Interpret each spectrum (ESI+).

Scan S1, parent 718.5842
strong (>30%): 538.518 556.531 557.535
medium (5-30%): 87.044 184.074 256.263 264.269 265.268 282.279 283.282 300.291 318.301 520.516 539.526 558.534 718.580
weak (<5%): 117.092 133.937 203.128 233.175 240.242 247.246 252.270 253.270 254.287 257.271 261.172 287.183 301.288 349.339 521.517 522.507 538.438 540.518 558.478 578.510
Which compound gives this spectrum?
C40H80NO9+; most likely C40H79NO9 as [M+H]+. No structure assigned. Class: Fatty Acyls. RT 11.8 min.
Assigned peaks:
718.580 C40H80NO9+ (precursor)
556.531 C34H70NO4+
538.518 C34H68NO3+
318.301 C18H40NO3+
300.291 C18H38NO2+
287.183 C15H27O5+
282.279 C18H36NO+
264.269 C18H34N+
256.263 C16H34NO+
87.044 C4H7O2+

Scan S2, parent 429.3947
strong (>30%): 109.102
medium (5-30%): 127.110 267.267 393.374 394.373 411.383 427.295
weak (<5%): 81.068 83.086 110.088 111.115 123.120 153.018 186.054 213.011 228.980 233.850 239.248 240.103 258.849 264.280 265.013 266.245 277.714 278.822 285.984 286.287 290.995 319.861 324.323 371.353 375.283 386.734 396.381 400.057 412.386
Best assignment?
C26H53O4+; most likely C26H52O4 as [M+H]+. No structure assigned. RT 11.4 min.
Assigned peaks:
411.383 C26H51O3+
393.374 C26H49O2+
267.267 C18H35O+
127.110 C8H15O+
109.102 C8H13+

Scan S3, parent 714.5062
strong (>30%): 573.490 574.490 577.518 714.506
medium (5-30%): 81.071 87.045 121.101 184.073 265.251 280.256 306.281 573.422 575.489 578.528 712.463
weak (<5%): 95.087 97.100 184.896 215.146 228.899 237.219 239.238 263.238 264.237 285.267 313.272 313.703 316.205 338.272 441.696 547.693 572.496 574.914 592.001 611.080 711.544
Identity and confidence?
Composition C39H73NO8P+; not identified further. RT 12.3 min.
Assigned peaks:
714.506 C39H73NO8P+ (precursor)
577.518 C37H69O4+
573.490 C37H65O4+
265.251 C18H33O+
263.238 C18H31O+
237.219 C16H29O+
184.073 C5H15NO4P+
121.101 C9H13+
87.045 C4H7O2+
81.071 C6H9+

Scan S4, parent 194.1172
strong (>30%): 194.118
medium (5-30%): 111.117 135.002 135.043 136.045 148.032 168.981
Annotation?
Composition C11H16NO2+; not identified further. RT 10.2 min.
Assigned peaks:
194.118 C11H16NO2+ (precursor)
135.043 C8H7O2+
111.117 C8H15+

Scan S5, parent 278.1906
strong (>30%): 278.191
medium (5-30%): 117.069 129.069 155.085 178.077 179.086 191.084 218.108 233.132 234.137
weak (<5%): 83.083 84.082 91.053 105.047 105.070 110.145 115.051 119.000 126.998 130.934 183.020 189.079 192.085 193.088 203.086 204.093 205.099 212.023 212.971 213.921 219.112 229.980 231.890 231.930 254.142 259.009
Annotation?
Composition C20H24N+; not identified further. RT 4.4 min.
Assigned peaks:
278.191 C20H24N+ (precursor)
233.132 C18H17+
205.099 C16H13+
191.084 C15H11+
179.086 C14H11+
155.085 C12H11+
129.069 C10H9+
117.069 C9H9+
105.070 C8H9+
91.053 C7H7+

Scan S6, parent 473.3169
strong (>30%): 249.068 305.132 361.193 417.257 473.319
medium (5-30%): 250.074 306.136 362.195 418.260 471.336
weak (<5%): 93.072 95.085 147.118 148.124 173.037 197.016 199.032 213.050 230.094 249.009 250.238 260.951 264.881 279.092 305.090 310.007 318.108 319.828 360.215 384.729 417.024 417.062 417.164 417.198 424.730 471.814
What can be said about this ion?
C29H46O3P+; most likely C29H45O3P as [M+H]+. No structure assigned. Class: Benzene and substituted derivatives. RT 11.4 min.
Chance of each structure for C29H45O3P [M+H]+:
CC(C)(C)c1ccc(OP(C)(=O)Oc2ccc(C(C)(C)C)cc2C(C)(C)C)c(C(C)(C)C)c1 (0.25)
bis(2,4-ditert-butylphenyl) methyl phosphite, COP(Oc1ccc(C(C)(C)C)cc1C(C)(C)C)Oc1ccc(C(C)(C)C)cc1C(C)(C)C (0.14)
Cc1cc(C(C)(C)C)c(OP(O)Oc2ccc(C(C)(C)C)cc2C(C)(C)C)c(C(C)(C)C)c1 (0.11)
not listed (0.50)
Assigned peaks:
473.319 C29H46O3P+ (precursor)
417.257 C25H38O3P+
361.193 C21H30O3P+
305.132 C17H22O3P+

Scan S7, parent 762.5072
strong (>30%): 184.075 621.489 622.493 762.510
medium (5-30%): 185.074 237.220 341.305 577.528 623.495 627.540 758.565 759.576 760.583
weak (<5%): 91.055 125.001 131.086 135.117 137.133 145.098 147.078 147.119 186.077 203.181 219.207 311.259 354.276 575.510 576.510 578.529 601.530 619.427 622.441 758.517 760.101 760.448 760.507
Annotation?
Composition C43H73NO8P+; not identified further. Class: Glycerophospholipids. RT 11.9 min.
Assigned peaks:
762.510 C43H73NO8P+ (precursor)
621.489 C41H65O4+
341.305 C21H41O3+
237.220 C16H29O+
184.075 C12H10NO+

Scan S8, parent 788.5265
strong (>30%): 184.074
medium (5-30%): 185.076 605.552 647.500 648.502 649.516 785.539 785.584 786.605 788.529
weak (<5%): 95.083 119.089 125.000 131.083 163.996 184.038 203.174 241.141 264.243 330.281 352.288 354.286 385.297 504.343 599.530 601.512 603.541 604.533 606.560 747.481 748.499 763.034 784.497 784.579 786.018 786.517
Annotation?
Composition C45H75NO8P+; not identified further. RT 12.1 min.
Assigned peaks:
788.529 C45H75NO8P+ (precursor)
649.516 C43H69O4+
125.000 C2H6O4P+

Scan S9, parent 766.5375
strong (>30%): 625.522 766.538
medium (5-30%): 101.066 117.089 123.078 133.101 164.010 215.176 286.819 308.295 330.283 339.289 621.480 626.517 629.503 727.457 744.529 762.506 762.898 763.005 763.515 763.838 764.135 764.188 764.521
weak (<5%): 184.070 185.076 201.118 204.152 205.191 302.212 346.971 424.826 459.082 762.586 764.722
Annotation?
Level 3: PE 38:5 | C43H76NO8P | [M+H]+. RT 13.9 min.
Assigned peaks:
766.538 C43H77NO8P+ (precursor)
629.503 C40H70O3P+
625.522 C41H69O4+
339.289 C21H39O3+
308.295 C20H38NO+
302.212 C19H28NO2+
164.010 C4H7NO4P+
133.101 C10H13+

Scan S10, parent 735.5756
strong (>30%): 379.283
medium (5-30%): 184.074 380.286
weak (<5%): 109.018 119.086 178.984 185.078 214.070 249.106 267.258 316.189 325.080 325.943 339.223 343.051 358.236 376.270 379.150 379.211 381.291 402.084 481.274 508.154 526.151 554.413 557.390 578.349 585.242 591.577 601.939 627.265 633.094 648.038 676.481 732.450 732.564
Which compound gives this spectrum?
Composition C42H80NaO8+; not identified further. RT 9.6 min.

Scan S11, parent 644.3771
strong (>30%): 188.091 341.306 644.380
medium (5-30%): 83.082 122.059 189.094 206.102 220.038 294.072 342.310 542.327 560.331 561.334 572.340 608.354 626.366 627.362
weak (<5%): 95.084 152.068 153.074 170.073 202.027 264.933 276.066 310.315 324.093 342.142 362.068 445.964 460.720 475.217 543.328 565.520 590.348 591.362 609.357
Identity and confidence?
C29H59NO12P+; most likely C29H58NO12P as [M+H]+. No structure assigned. RT 7.8 min.
Chance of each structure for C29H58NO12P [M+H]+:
CCCCCCCCCCCCCCCCCC(=O)OCC(O)COP(=O)(O)OCCNCC1(O)OCC(O)C(O)C1O (0.32)
CCCCCCCCCCCCCCCCCC(=O)OC(CO)COP(=O)(O)OCCNCC1(O)OCC(O)C(O)C1O (0.17)
not listed (0.51)
Assigned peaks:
644.380 C29H59NO12P+ (precursor)
626.366 C29H57NO11P+
608.354 C29H55NO10P+
561.334 C25H54O11P+
341.306 C21H41O3+
294.072 C10H17NO7P+
206.102 C8H16NO5+
188.091 C8H14NO4+
122.059 C7H8NO+

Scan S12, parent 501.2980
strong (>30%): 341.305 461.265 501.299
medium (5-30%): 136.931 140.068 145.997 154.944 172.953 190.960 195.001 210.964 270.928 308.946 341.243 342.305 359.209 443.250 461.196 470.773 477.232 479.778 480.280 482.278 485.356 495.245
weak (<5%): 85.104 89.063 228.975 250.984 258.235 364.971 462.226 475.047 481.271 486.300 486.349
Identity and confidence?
No annotation. RT 8.1 min.

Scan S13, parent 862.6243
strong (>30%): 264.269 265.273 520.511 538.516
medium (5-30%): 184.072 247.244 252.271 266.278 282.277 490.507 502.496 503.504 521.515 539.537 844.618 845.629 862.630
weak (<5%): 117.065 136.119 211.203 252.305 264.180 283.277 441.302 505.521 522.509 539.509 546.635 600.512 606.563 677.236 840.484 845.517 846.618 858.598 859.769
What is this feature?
C46H87NO13, [M+H]+: Hex2Cer 18:1;O2/16:0 or an isomer (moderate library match). RT 11.8 min.
Assigned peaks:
844.618 C46H86NO12+
538.516 C34H68NO3+
520.511 C34H66NO2+
502.496 C34H64NO+
282.277 C18H36NO+
264.269 C18H34N+

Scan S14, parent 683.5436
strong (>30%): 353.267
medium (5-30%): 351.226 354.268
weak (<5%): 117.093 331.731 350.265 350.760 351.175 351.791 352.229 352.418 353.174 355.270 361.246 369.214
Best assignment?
Composition C38H76NaO8+; not identified further. RT 9.3 min.

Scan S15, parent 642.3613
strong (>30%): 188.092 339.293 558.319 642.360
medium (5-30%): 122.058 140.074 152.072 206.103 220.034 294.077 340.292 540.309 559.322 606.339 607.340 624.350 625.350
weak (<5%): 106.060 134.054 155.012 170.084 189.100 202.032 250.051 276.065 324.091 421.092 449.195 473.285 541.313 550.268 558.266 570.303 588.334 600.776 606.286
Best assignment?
Best formula C33H45F2N7O4 as [M+H]+; not identified further. RT 7.2 min.
Assigned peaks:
642.360 C33H46F2N7O4+ (precursor)
624.350 C33H44F2N7O3+
606.339 C33H42F2N7O2+
588.334 C31H44F2N5O4+
570.303 C29H38F2N7O3+
558.266 C27H34F2N7O4+
220.034 C9H6N3O4+

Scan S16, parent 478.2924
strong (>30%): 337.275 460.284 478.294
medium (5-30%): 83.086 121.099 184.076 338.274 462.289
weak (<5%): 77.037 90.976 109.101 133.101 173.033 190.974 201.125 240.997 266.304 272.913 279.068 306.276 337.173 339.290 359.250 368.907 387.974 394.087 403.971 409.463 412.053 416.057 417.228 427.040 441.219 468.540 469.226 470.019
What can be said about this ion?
Composition C23H45NO7P+; not identified further. RT 6.9 min.
Assigned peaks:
478.294 C23H45NO7P+ (precursor)
460.284 C23H43NO6P+
337.275 C21H37O3+
306.276 C20H36NO+
190.974 C5H4O6P+
184.076 C12H10NO+
133.101 C10H13+
109.101 C8H13+
83.086 C6H11+

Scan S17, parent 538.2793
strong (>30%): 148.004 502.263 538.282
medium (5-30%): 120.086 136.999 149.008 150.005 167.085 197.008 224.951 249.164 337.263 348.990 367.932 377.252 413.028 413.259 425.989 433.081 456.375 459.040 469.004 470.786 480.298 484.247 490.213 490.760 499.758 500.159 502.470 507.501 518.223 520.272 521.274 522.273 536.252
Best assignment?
Composition C26H45NNaO7S+; not identified further. Class: Steroids and steroid derivatives. RT 3.6 min.
Assigned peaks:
538.282 C26H45NNaO7S+ (precursor)
520.272 C26H43NNaO6S+
480.298 C26H42NO7+
197.008 C8H5O6+

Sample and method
Sample origin: Mus musculus
MS platform: maXis
Material: fetal intestine
Title: CalTech murine model autism study
Keywords: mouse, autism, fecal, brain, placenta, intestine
